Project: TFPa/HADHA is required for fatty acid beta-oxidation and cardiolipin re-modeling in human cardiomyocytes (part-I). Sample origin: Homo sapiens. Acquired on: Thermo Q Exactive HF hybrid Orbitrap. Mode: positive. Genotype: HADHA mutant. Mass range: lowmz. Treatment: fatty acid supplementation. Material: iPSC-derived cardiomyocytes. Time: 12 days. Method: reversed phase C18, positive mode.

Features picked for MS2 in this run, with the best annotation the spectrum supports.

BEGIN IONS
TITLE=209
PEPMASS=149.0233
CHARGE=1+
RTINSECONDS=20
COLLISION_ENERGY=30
149.0233 100 C8H5O3+ precursor
121.0285 24 C7H5O2+ (loss of CO)
121.0392 4
93.0335 2 C6H5O+ (loss of C2O2)
111.0443 1
127.0953 1
98.0366 1
END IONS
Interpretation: Ion formula C8H5O3+; adduct and structure open. (p = 1.00)

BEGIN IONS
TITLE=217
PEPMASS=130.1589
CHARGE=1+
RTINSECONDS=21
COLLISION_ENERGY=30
130.1590 100 C8H20N+ precursor
88.1121 48 C5H14N+ (loss of C3H6)
74.0964 11 C4H12N+ (loss of C4H8)
86.0963 1
END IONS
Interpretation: Ion formula C8H20N+; adduct and structure open. Likely class: Organonitrogen compounds. (p = 1.00)

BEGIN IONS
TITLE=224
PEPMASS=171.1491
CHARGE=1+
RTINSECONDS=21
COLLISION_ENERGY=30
171.1492 100 C9H19N2O+ precursor
89.0709 62 C3H9N2O+ (loss of C6H10)
72.0445 33 C3H6NO+ (loss of C6H13N)
83.0854 4 C6H11+ (loss of C3H8N2O)
END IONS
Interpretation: C9H19N2O+; most likely C9H18N2O as [M+H]+. No structure assigned. (p = 0.90).
Chance of each structure for C9H18N2O [M+H]+: 3-Cyclohexyl-1,1-dimethylurea, CN(C)C(=O)NC1CCCCC1: 23% | not listed: 77%

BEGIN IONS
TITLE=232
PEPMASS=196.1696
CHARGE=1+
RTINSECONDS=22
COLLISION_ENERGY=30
196.1696 100 C12H22NO+ precursor
95.0853 1 C7H11+
84.0443 1 C4H6NO+
END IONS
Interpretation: Ion formula C12H22NO+; adduct and structure open. (p = 0.99)

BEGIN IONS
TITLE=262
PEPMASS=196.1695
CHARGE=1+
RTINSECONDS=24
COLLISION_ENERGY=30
196.1696 100 C12H22NO+ precursor
84.0444 1 C4H6NO+
95.0855 1 C7H11+
136.0752 1
81.0698 1 C6H9+
END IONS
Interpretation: Ion formula C12H22NO+; adduct and structure open. (p = 0.99)
